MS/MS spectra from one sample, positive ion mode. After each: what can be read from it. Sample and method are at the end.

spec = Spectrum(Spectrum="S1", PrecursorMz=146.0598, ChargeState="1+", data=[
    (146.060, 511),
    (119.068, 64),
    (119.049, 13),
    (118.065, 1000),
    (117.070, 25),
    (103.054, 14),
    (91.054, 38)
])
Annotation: Composition C9H8NO+; not identified further. tR 184 s.

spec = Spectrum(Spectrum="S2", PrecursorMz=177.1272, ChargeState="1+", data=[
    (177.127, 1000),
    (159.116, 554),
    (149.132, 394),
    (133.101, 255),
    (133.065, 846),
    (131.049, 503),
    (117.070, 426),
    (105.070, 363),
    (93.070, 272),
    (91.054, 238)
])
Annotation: Composition C12H17O+; not identified further. tR 191 s.

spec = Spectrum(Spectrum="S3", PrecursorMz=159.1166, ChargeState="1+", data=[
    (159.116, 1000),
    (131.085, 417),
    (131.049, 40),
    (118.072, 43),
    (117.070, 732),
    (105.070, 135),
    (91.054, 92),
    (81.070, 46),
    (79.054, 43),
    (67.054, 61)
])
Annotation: Peaks explained: 131.085 C10H11+, 117.070 C9H9+, 105.070 C8H9+, 91.054 C7H7+. Composition C12H15+; not identified further. tR 191 s.

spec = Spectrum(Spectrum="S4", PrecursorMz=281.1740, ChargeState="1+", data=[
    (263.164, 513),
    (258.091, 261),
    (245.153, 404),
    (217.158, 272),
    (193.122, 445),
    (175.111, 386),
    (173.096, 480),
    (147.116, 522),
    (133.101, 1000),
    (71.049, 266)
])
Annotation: Level 4: C16H25O4+. tR 192 s.

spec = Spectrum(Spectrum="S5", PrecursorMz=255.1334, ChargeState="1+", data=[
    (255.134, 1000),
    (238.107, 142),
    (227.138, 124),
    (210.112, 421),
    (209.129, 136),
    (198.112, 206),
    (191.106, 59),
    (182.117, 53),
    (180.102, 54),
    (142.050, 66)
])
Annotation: Composition C12H19N2O4+; not identified further. tR 184 s.

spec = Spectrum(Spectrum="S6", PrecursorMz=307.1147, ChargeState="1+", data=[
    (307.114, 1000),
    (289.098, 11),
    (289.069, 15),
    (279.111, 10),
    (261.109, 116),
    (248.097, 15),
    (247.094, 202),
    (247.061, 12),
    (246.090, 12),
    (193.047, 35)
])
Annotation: Likely formula C14H20O6 ([M+Na]+, ion C14H20NaO6+). tR 185 s.

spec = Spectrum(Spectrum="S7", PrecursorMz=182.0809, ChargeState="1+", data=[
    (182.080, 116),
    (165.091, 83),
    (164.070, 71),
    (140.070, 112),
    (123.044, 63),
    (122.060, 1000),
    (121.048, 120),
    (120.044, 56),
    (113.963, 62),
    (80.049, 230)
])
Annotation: Peaks explained: 140.070 C7H10NO2+, 122.060 C7H8NO+, 80.049 C5H6N+. Likely formula C9H11NO3 ([M+H]+, ion C9H12NO3+). tR 183 s.

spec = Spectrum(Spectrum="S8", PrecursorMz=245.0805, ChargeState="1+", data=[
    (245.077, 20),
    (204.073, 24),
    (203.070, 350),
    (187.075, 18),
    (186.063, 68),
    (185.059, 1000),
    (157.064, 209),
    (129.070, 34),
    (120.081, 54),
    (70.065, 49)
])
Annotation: Composition C14H13O4+; not identified further. tR 191 s.

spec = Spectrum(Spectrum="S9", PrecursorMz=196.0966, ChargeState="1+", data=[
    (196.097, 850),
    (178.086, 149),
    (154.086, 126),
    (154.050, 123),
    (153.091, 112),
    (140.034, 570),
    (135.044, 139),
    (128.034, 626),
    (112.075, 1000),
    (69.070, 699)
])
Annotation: Composition C10H14NO3+; not identified further. tR 187 s.

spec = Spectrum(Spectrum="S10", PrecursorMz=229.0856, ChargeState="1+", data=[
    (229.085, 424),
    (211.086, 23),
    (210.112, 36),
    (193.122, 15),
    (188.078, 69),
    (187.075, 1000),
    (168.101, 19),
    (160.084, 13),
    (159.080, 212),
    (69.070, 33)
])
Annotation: Fragment formulas: 187.075 C12H11O2+, 159.080 C11H11O+. Composition C14H13O3+; not identified further. May be an in-source fragment. tR 183 s.

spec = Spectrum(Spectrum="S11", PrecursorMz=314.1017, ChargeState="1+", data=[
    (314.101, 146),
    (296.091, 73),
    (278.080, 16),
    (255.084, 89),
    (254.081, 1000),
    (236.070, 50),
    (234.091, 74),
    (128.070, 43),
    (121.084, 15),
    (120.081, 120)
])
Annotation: Main product ions: 254.081 C15H12NO3+, 234.091 C16H12NO+, 120.081 C8H10N+. Likely formula C17H15NO5 ([M+H]+, ion C17H16NO5+). tR 190 s.

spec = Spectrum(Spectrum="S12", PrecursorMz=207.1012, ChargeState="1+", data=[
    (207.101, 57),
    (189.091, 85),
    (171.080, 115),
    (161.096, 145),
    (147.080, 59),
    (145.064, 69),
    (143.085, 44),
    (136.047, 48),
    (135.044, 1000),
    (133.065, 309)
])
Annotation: Fragment formulas: 189.091 C12H13O2+, 171.080 C12H11O+, 161.096 C11H13O+, 145.064 C10H9O+, 135.044 C8H7O2+, 133.065 C9H9O+. Composition C12H15O3+; not identified further. tR 188 s.

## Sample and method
Organism or sample type: Alternaria
MS platform: Q Exactive
Extract: ethyl acetate
Time: 3 weeks
Material: fungal culture extract
Method: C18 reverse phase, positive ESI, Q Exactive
Title: Chemical and Genetic Fungal Diversity
Repository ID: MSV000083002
